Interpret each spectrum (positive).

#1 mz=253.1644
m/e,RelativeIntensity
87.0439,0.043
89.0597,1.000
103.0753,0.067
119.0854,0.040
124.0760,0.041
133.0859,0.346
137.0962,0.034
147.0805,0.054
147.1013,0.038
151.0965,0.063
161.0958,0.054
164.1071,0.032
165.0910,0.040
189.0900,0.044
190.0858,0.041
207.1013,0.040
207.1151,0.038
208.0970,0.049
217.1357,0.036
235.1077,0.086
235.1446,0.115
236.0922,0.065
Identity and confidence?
C11H25O6+; most likely C11H24O6 as [M+H]+. No structure assigned. Class: Organooxygen compounds. Estimated probability 0.97. RT 186 s.

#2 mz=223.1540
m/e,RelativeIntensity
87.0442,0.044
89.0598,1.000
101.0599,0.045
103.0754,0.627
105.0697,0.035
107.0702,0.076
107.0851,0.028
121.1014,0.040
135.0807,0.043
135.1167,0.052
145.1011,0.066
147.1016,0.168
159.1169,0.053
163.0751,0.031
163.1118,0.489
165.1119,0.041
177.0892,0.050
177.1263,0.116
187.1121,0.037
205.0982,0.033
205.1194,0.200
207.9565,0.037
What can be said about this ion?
C10H23O5+; most likely C10H22O5 as [M+H]+. No structure assigned. Class: Organooxygen compounds. Estimated probability 0.96. RT 193 s.
Chance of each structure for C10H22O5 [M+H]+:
  CC(O)COC(C)COCCOCCO (in silico): 8%
  2-[2-[2-(2-hydroxyethoxy)ethoxy]propoxy]propan-1-ol, CC(CO)OCC(C)OCCOCCO: 5%
  CC(O)COCC(C)OCCOCCO (in silico): 4%
  not listed: 83%

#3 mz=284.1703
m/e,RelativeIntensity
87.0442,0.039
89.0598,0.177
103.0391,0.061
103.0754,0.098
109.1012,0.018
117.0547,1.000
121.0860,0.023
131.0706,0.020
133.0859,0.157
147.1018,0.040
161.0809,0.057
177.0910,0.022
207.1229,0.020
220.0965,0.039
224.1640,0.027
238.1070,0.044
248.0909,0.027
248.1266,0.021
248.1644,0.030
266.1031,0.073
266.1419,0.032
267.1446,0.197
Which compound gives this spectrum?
C11H26NO7+; most likely C11H22O7 as [M+NH4]+. No structure assigned. Class: Carboxylic acids and derivatives. Estimated probability 0.99. RT 205 s.

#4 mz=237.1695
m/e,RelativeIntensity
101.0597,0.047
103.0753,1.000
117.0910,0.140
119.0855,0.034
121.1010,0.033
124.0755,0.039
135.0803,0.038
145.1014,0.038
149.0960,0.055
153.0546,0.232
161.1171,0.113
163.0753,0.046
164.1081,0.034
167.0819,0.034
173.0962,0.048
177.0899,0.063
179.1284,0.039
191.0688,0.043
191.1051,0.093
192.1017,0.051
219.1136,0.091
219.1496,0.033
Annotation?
C11H25O5+; most likely C11H24O5 as [M+H]+. No structure assigned. Class: Organooxygen compounds. Estimated probability 0.97. RT 232 s.

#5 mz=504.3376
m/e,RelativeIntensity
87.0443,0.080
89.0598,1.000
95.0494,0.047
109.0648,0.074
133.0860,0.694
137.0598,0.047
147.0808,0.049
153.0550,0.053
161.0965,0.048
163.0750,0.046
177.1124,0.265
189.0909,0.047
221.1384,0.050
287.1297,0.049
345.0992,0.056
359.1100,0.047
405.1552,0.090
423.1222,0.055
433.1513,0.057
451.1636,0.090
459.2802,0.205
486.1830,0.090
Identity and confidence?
C22H50NO11+; most likely C22H46O11 as [M+NH4]+. No structure assigned. Estimated probability 0.92. RT 247 s.

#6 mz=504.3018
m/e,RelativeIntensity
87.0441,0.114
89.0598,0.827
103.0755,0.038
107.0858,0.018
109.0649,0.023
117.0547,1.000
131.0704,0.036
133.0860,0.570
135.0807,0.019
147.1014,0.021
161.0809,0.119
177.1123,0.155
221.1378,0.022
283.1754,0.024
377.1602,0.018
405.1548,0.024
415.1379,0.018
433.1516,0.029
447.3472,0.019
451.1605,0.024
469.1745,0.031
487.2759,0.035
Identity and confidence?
C21H46NO12+; most likely C21H42O12 as [M+NH4]+. No structure assigned. Class: Carboxylic acids and derivatives. Estimated probability 0.93. RT 290 s.
Chance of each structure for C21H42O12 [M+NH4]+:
  O=C(O)CCOCCOCCOCCOCCOCCOCCOCCOCCOCCO: 12%
  COC(=O)COCCOCCOCCOCCOCCOCCOCCOCCOCCO: 7%
  not listed: 81%

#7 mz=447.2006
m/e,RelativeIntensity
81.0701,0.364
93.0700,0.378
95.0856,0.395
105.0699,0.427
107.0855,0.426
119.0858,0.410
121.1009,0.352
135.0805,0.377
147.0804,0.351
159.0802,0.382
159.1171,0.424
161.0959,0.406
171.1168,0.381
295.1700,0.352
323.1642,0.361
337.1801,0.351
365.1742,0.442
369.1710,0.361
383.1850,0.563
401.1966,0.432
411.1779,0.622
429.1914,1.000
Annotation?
Ion formula C24H31O8+; adduct and structure open. Estimated probability 0.93. RT 386 s.

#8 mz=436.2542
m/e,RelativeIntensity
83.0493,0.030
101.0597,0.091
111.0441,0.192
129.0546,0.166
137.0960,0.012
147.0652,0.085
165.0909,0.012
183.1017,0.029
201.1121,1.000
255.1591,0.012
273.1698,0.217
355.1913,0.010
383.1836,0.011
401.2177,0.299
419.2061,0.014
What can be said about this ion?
Ion formula C20H38NO9+; adduct and structure open. Estimated probability 1.00. RT 467 s.

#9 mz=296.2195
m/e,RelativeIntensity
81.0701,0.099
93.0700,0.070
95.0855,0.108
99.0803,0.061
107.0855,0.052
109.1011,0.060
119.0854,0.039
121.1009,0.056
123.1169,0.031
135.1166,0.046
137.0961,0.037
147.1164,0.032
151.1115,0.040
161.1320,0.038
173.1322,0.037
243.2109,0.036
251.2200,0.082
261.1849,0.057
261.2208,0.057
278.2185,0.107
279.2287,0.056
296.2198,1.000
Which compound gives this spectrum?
Ion formula C15H31NNaO3+; adduct and structure open. Another ion of the same compound would help confirm this. Estimated probability 0.91. RT 568 s.

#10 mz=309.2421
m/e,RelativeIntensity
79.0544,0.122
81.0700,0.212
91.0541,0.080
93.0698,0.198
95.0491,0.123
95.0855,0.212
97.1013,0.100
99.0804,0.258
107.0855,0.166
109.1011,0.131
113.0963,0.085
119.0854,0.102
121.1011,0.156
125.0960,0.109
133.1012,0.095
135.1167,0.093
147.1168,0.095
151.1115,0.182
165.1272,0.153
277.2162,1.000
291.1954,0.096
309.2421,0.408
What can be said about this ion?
Level 3: related to FA 18:3;O, with +CH2 (+14.0157 Da). Formula C19H32O3, [M+H]+. The formula is firmer than the structure. RT 576 s.

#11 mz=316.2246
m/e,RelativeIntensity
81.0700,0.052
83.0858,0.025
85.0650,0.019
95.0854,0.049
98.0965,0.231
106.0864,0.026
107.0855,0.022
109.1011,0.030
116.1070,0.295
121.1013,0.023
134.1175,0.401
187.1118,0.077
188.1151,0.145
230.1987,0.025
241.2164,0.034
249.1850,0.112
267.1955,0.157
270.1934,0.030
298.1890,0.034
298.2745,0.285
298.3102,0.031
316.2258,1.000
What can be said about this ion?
Ion formula C18H31NNaO2+; adduct and structure open. Another ion of the same compound would help confirm this. Estimated probability 0.91. RT 610 s.

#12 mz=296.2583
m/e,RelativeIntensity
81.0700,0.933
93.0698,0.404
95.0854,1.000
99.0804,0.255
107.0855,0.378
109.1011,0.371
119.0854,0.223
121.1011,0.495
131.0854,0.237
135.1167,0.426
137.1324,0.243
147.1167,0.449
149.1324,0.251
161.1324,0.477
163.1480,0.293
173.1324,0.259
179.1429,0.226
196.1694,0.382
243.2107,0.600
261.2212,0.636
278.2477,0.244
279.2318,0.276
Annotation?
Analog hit: FA 18:3 | [M+H]+ | delta +17.0265 | +H3N. That gives C18H34NO2+. The formula is firmer than the structure. RT 622 s.

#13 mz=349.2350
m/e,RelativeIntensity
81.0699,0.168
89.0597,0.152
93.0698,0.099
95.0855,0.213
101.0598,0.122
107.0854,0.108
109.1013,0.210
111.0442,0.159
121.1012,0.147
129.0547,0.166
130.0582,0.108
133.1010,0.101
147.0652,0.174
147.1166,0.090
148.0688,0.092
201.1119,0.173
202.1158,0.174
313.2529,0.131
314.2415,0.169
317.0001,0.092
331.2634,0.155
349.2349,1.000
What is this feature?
Ion formula C19H34NaO4+; adduct and structure open. Another ion of the same compound would help confirm this. Estimated probability 0.94. RT 633 s.

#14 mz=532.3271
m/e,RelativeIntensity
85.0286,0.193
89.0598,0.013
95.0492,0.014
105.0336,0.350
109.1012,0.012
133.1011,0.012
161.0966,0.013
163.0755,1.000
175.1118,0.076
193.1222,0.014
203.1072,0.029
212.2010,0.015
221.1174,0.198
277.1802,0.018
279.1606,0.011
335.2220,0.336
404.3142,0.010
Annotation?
Ion formula C30H46NO7+; adduct and structure open. Estimated probability 0.98. RT 658 s.

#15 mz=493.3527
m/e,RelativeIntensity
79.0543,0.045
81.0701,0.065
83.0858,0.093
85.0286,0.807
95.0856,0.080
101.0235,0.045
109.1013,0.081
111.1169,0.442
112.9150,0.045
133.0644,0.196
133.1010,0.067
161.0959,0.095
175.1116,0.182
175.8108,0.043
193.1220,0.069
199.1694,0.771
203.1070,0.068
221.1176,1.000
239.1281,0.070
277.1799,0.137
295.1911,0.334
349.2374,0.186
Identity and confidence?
Best ion formula, uncertain: C29H49O6+. Estimated probability 0.83. RT 678 s.

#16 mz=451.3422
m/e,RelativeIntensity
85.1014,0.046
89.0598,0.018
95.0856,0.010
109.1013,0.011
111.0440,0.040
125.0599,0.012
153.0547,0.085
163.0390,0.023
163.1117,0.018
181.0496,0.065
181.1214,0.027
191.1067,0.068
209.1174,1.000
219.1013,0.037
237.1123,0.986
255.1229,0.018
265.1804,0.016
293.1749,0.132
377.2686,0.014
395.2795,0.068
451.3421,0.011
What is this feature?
Formula only (level 4): ion C27H47O5+; adduct uncertain. RT 694 s.

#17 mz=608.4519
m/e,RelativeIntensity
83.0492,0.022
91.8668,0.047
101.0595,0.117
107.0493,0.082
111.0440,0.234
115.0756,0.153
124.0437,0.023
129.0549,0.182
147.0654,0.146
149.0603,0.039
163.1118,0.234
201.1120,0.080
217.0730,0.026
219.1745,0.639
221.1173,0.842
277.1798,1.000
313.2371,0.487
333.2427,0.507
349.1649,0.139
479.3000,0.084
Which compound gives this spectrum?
C35H62NO7+; most likely C35H58O7 as [M+NH4]+. No structure assigned. Class: Fatty Acyls. Estimated probability 0.96. RT 705 s.

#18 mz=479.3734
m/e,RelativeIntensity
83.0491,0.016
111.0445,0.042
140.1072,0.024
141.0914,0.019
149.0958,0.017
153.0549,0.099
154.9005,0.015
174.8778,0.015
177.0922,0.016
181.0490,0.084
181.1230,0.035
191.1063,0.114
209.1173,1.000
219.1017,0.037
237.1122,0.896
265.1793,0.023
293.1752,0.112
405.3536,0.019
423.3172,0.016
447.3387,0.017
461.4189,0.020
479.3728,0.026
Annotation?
C29H51O5+; most likely C29H50O5 as [M+H]+. No structure assigned. Estimated probability 0.86. RT 733 s.

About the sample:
Source given for the study: environmental samples
Instrument: Q Exactive
Preparation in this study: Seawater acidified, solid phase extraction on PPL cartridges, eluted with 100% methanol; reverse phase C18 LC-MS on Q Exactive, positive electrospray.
Extract: solid phase extraction (PPL), methanol
Method: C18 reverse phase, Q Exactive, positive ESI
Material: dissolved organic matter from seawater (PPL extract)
Dataset: Lab ETNP 2017 and 2018
Tags: DOM, marine metabolomes
MassIVE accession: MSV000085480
